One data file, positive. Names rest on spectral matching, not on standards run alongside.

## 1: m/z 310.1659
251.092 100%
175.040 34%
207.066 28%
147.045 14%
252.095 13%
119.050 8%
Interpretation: C16H24NO5, seen as [M]+. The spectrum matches Sinapine, COc1cc(C=CC(=O)OCC[N+](C)(C)C)cc(OC)c1O (MSI level 2). tR 2.8 min.
Assigned peaks: 119.050 C8H7O+ (C8H17NO4 lost); 147.045 C9H7O2+ coumaroyl acylium; 207.066 C11H11O4+ (piece *C(=O)C=Cc1cc(OC)c(O)c(OC)c1); 251.092 C13H15O5+ (piece *CCOC(=O)C=Cc1cc(OC)c(O)c(OC)c1)

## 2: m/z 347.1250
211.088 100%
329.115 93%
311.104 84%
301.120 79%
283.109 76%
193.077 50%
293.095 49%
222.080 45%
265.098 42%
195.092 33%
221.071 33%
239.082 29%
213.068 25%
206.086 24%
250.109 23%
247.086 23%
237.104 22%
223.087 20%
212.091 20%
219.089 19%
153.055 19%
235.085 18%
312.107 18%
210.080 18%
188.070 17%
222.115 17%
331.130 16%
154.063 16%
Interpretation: C17H19N2O6+; most likely C17H18N2O6 as [M+H]+. No structure assigned. Estimated probability 0.98. tR 2.7 min.
Chance of each structure for C17H18N2O6 [M+H]+: 0.14 O=C(O)c1cc2c([nH]c3ccccc32)c(C(O)CC(O)C(O)CO)n1 (in silico); 0.86 not listed
Assigned peaks: 153.055 C8H9O3+ (C9H10N2O3 lost); 154.063 C8H10O3+•; 193.077 C13H9N2+ (C4H10O6 lost); 195.092 C13H11N2+ (C4H8O6 lost); 206.086 C14H10N2+•; 210.080 C13H10N2O+•; 211.088 C13H11N2O+ (C4H8O5 lost); 213.068 C12H9N2O2+ (C5H10O4 lost); 219.089 C12H13NO3+•; 221.071 C14H9N2O+ (C3H10O5 lost); 222.080 C14H10N2O+•; 222.115 C12H16NO3+ (C5H3NO3 lost); 235.085 C12H13NO4+•; 237.104 C15H13N2O+ (C2H6O5 lost); 239.082 C14H11N2O2+ (C3H8O4 lost); 247.086 C13H13NO4+•; 250.109 C13H16NO4+ (C4H3NO2 lost); 265.098 C16H13N2O2+ (CH6O4 lost); 283.109 C16H15N2O3+ (CH2O2 + H2O lost); 293.095 C17H13N2O3+ (3 H2O lost); 301.120 C16H17N2O4+ (CH2O2 lost); 311.104 C17H15N2O4+ (2 H2O lost); 329.115 C17H17N2O5+ (H2O lost)

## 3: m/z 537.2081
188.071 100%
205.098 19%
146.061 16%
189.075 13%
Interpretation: No annotation. tR 1.1 min.

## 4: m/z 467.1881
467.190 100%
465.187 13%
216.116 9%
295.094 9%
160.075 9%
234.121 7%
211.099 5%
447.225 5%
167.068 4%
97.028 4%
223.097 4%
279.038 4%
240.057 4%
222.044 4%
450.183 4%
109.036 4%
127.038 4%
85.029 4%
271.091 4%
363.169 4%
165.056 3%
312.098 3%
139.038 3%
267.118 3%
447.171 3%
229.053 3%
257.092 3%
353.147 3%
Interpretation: Unknown. tR 2.4 min.

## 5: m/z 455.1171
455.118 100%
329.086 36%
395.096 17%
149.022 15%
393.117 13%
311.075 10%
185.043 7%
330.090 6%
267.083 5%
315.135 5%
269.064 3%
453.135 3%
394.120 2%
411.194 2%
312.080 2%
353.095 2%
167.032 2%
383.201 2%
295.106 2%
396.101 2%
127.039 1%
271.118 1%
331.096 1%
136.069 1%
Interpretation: C18H24O12, [M+Na]+: Licoagroside B or an isomer (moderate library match). C1(O)C(O)C(COC(=O)CC(C)(O)CC(=O)O)OC(Oc2c(C)occc2=O)C1O. tR 2.7 min.
Assigned peaks: 127.039 C6H7O3+; 149.022 C6H6NaO3+; 185.043 C6H10NaO5+; 269.064 C10H14NaO7+ (C8H10O5 lost); 311.075 C12H16NaO8+ (C6H8O4 lost); 329.086 C12H18NaO9+ (C6H6O3 lost); 393.117 C17H22NaO9+ (CH2O3 lost); 395.096 C16H20NaO10+ (C2H4O2 lost); 455.118 precursor

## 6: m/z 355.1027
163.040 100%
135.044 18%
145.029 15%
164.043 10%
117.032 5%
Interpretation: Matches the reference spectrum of Chlorogenic Acid. Formula C16H18O9, ion [M+H]+, structure O=C(C=Cc1ccc(O)c(O)c1)OC1CC(O)(C(=O)O)CC(O)C1O. The isomer Cryptochlorogenic acid (O=C(C=Cc1ccc(O)c(O)c1)OC1C(O)CC(O)(C(=O)O)CC1O) fits about as well. Class: Organic oxygen compounds > Organooxygen compounds. tR 2.5 min.
Assigned peaks: 135.044 C8H7O2+; 145.029 C9H5O2+; 163.040 C9H7O3+ (C7H12O6 lost)

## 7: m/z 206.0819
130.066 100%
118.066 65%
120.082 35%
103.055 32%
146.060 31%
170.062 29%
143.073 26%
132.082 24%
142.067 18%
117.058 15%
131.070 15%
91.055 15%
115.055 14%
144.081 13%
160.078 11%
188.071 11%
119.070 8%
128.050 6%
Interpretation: [M+H]+, C11H11NO3, O=C(O)C(O)Cc1c[nH]c2ccccc12, Indolelactic acid [level 2]. (Organoheterocyclic compounds / Indoles and derivatives). tR 2.9 min.
Assigned peaks: 91.055 C7H7+ (C4H5NO3 lost); 103.055 C8H7+ (C3H5NO3 lost); 115.055 C9H7+ (C2H5NO3 lost); 117.058 C8H7N+•; 118.066 C8H8N+ (piece *c1c[nH]c2ccccc12); 128.050 C9H6N+ (C2H6O3 lost); 130.066 C9H8N+ indolylmethyl (quinolinium); 132.082 C9H10N+ (piece *Cc1c[nH]c2ccccc12); 143.073 C10H9N+•; 144.081 C10H10N+ (CH2O3 lost); 146.060 C9H8NO+ (C2H4O2 lost); 170.062 C11H8NO+ (2 H2O lost); 188.071 C11H10NO2+ (H2O lost)

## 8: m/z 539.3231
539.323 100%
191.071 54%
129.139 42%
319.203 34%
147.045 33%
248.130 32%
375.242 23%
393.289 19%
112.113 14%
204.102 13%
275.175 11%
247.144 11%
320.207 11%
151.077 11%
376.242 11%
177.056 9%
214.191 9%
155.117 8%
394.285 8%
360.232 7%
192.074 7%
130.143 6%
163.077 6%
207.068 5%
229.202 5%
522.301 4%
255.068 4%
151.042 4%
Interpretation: C30H43N4O5+; most likely C30H42N4O5 as [M+H]+. No structure assigned. Estimated probability 0.97. tR 3.1 min.
Chance of each structure for C30H42N4O5 [M+H]+: 0.13 COc1ccc(C=CC(=O)N2CCCCNCCCNC(c3ccc(O)cc3)CC(=O)NCCC2)cc1OC (in silico); 0.87 not listed
Assigned peaks: 112.113 C7H14N+; 129.139 C7H17N2+; 147.045 C9H7O2+; 151.077 C9H11O2+; 163.077 C10H11O2+; 177.056 C10H9O3+; 191.071 C11H11O3+; 207.068 C12H7N4+; 229.202 C11H25N4O+; 247.144 C14H19N2O2+; 248.130 C14H18NO3+; 275.175 C16H23N2O2+; 319.203 C18H27N2O3+; 375.242 C20H31N4O3+ (C10H12O2 lost); 522.301 C30H40N3O5+ (NH3 lost); 539.323 precursor

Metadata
Source: Ceratotherium simum simum
Mass spectrometer: maXis
Preparation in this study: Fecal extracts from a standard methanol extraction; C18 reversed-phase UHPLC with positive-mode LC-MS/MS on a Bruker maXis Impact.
Study design: Untargeted metabolomics of fecal extracts from southern white rhinoceros sampled as numbered animals and wells.
Method: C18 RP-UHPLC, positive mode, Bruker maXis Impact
Extract: methanol
Material: feces
Project: SD Zoo - TheWilds - Maxis
Tags: Rhino, fecal
